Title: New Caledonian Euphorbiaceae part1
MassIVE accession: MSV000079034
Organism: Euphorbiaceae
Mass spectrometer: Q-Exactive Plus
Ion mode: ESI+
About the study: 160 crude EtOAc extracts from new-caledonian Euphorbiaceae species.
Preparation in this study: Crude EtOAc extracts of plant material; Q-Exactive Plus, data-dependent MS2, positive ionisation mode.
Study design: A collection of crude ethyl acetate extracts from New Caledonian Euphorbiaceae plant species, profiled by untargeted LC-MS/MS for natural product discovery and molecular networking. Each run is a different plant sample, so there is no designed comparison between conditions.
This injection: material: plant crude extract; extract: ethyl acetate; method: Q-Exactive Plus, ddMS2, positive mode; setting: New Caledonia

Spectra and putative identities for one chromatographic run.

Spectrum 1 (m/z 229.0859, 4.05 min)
201.091 (1.00) <C13H13O2+ loss of CO>
131.049 (0.84) <C9H7O+ loss of C5H6O2>
229.086 (0.74) <precursor>
186.067 (0.29) <C12H10O2+•>
141.070 (0.27) <C11H9+ loss of C3H4O3>
169.064 (0.24) <C12H9O+ loss of C2H4O2>
183.080 (0.20) <C13H11O+ loss of CH2O2>
197.059 (0.11) <C13H9O2+ loss of CH4O>
179.049 (0.11) <C13H7O+ loss of CH6O2>
202.094 (0.10)
168.057 (0.10)
173.096 (0.08) <C12H13O+ loss of C2O2>
211.075 (0.07) <C14H11O2+ loss of H2O>
132.052 (0.07)
109.101 (0.05)
67.055 (0.05)
155.049 (0.05) <C11H7O+ loss of C3H6O2>
95.086 (0.04)
Best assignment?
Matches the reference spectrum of Desmethoxyyangonin. Formula C14H12O3, ion [M+H]+, structure C(=Cc1cc(OC)cc(=O)o1)c1ccccc1. Belongs to Kavalactones.

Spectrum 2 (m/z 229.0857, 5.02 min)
229.086 (1.00) <precursor>
201.091 (0.58) <C13H13O2+ loss of CO>
131.049 (0.50) <C9H7O+ loss of C5H6O2>
186.067 (0.14) <C12H10O2+•>
141.070 (0.13) <C11H9+ loss of C3H4O3>
183.080 (0.12) <C13H11O+ loss of CH2O2>
169.065 (0.12) <C12H9O+ loss of C2H4O2>
197.059 (0.08) <C13H9O2+ loss of CH4O>
179.049 (0.06) <C13H7O+ loss of CH6O2>
173.096 (0.05) <C12H13O+ loss of C2O2>
202.093 (0.05)
211.076 (0.04) <C14H11O2+ loss of H2O>
132.053 (0.03)
168.057 (0.03)
155.049 (0.03) <C11H7O+ loss of C3H6O2>
153.070 (0.03) <C12H9+ loss of C2H4O3>
68.998 (0.02) <C3HO2+>
67.055 (0.02)
Identity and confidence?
Level 2: Desmethoxyyangonin | C14H12O3 | [M+H]+ | COc1cc(C=Cc2ccccc2)oc(=O)c1. (Kavalactones)

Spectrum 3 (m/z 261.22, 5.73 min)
204.110 (1.00)
243.211 (0.96) <C18H27+ loss of H2O>
93.070 (0.87) <C7H9+>
187.148 (0.74) <C14H19+ loss of C4H10O>
107.086 (0.73) <C8H11+>
121.101 (0.65)
81.070 (0.62) <C6H9+>
95.086 (0.62) <C7H11+>
135.117 (0.61)
261.221 (0.54) <precursor>
131.086 (0.49) <C10H11+>
79.055 (0.46) <C6H7+>
67.055 (0.46) <C5H7+>
145.101 (0.43) <C11H13+>
173.133 (0.36) <C13H17+ loss of C5H12O>
147.117 (0.34)
149.133 (0.32)
133.101 (0.32)
Which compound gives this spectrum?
Level 4: C18H29O+.

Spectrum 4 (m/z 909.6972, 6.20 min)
201.164 (1.00) <C15H21+>
437.341 (0.86) <C30H45O2+>
215.179 (0.72)
161.132 (0.58) <C12H17+>
203.179 (0.42) <C15H23+>
147.117 (0.37)
187.148 (0.36) <C14H19+>
175.148 (0.34) <C13H19+>
189.164 (0.25) <C14H21+>
159.117 (0.24) <C12H15+>
133.101 (0.22)
173.133 (0.21) <C13H17+>
149.133 (0.18)
95.086 (0.16) <C7H11+>
145.101 (0.16) <C11H13+>
163.148 (0.16) <C12H19+>
121.101 (0.15)
438.345 (0.15)
Best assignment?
Level 3: C30H46O3 | [2M+H]+ | CC(=CCCC(C)C1CCC2(C)C3=CCC4C(C)(C)C(=O)CCC4(C)C3CCC12C)C(=O)O or isomer
